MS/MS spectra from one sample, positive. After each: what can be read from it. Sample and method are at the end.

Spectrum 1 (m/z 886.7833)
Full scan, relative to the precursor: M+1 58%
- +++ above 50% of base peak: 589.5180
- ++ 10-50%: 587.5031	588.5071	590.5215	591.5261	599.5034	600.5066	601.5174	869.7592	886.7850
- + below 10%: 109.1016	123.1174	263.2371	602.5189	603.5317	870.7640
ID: Lipid: TG 53:4 (C56H100O6, [M+NH4]+). RT = 8.7 min CE 20.

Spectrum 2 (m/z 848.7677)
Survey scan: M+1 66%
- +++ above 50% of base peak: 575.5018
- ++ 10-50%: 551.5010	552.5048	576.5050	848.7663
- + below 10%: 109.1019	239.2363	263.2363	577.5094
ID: [M+NH4]+ of TG 50:2, C53H98O6 (rule-based lipid annotation). RT = 8.7 min CE 20.

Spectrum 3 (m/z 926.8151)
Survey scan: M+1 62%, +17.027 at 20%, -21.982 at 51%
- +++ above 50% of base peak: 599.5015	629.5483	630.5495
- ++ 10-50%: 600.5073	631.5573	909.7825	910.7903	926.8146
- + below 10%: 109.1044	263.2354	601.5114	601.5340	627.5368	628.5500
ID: Composition C59H108NO6+; not identified further. Likely class: Glycerolipids. RT = 9.0 min CE 20.

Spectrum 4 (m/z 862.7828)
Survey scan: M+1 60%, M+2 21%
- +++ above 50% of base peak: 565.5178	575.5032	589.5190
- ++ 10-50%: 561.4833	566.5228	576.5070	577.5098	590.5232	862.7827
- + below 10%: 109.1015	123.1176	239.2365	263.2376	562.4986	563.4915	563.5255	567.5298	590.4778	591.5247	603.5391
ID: Level 3: TG 51:2 | C54H100O6 | [M+NH4]+. RT = 9.0 min CE 20.

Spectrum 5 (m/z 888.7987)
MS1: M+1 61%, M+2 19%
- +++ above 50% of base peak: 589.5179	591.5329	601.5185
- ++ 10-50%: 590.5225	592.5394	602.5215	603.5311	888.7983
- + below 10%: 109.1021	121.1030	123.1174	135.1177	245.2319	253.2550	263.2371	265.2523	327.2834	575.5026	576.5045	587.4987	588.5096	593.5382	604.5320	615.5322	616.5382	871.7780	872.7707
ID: Lipid: TG 53:3 (C56H102O6, [M+NH4]+). RT = 9.1 min CE 20.

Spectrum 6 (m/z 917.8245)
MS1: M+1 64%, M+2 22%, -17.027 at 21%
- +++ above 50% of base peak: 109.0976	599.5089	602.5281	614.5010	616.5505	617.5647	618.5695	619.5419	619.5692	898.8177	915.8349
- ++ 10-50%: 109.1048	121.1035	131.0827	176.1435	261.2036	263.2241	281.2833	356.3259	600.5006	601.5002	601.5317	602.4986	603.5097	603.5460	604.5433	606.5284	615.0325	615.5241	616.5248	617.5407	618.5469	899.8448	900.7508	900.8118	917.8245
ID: Composition C57H109N2O6+; not identified further. This ion alone may not settle the call. RT = 9.2 min CE 20.

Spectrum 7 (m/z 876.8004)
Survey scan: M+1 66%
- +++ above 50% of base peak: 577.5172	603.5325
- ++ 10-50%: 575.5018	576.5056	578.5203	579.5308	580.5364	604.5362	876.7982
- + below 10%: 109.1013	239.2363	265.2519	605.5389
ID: Level 3: TG 52:2 | C55H102O6 | [M+NH4]+. RT = 9.2 min CE 20.

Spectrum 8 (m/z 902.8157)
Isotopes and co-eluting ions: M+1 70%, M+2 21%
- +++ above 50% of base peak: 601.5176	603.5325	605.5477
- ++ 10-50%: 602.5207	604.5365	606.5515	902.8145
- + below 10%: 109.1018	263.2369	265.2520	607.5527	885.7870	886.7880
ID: [M+NH4]+ of TG 54:3, C57H104O6 (rule-based lipid annotation). RT = 9.3 min CE 20.

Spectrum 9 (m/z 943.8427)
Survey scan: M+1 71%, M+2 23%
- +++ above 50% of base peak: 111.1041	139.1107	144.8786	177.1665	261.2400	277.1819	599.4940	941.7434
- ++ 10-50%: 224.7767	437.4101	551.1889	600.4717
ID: Composition C59H111N2O6+; not identified further. This ion alone may not settle the call. RT = 9.4 min CE 20.

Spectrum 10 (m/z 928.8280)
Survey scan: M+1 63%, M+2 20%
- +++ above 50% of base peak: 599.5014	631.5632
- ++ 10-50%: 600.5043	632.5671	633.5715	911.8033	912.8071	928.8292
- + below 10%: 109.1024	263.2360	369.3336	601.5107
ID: Lipid: TG 56:4 (C59H106O6, [M+NH4]+). RT = 9.5 min CE 20.

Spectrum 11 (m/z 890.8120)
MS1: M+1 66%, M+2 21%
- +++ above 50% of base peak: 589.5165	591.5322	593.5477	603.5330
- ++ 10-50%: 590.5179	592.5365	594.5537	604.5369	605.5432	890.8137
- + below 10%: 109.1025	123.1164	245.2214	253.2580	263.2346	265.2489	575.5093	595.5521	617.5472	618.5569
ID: Composition C56H108NO6+; not identified further. RT = 9.5 min CE 20.

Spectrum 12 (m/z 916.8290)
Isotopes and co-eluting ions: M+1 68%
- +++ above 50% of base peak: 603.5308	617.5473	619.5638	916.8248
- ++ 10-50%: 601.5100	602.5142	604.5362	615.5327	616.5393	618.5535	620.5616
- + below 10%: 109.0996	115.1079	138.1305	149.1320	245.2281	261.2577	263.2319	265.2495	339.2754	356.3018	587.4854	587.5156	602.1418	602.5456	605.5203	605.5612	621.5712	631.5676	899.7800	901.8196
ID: Level 4: C58H110NO6+. RT = 9.5 min CE 20.

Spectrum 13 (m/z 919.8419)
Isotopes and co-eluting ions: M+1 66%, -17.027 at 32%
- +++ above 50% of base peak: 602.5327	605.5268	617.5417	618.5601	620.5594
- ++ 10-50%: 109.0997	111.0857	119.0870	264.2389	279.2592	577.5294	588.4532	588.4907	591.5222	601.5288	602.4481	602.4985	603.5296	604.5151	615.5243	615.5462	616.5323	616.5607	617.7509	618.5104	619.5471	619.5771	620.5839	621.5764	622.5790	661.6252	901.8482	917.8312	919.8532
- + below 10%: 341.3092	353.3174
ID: Composition C57H111N2O6+; not identified further. This ion alone may not settle the call. RT = 9.6 min CE 20.

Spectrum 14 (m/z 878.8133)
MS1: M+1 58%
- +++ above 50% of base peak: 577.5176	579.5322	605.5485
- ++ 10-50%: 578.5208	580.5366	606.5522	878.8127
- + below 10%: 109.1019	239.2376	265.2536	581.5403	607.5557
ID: Lipid: TG 52:1 (C55H104O6, [M+NH4]+). Sum composition; the individual chains are not resolved. RT = 9.6 min CE 20.

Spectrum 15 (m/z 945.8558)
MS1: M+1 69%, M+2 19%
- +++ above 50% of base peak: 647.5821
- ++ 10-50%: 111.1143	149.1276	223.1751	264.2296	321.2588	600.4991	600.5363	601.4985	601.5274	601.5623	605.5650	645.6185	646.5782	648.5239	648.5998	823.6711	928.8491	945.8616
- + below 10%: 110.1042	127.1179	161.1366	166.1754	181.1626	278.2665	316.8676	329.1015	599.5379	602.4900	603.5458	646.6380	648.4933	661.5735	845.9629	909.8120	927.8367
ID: Composition C59H113N2O6+; not identified further. This ion alone may not settle the call. RT = 9.7 min CE 20.

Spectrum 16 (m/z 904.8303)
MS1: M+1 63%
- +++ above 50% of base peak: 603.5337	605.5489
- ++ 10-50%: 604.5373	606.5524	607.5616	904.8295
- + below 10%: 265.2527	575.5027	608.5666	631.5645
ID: Level 3: TG 54:2 | C57H106O6 | [M+NH4]+. RT = 9.7 min CE 20.

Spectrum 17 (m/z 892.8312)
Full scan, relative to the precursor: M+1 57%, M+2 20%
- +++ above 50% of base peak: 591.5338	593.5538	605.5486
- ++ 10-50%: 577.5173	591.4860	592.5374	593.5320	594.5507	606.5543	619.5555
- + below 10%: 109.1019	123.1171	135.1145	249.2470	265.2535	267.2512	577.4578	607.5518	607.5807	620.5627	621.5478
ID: Composition C56H110NO6+; not identified further. Likely class: Glycerolipids. RT = 9.9 min CE 20.

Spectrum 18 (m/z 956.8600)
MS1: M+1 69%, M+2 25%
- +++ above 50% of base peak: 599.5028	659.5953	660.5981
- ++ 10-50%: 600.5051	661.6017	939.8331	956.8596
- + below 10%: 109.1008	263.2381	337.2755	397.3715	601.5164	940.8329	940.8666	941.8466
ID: Lipid: TG 58:4 (C61H110O6, [M+NH4]+). Only the total of carbons and double bonds is known. RT = 10.0 min CE 20.

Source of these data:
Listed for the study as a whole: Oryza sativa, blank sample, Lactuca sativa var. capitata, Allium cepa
MS platform: Waters Xevo G2 Q-Tof
Run details: organism: Cucurbita maxima; tissue: seed
Study: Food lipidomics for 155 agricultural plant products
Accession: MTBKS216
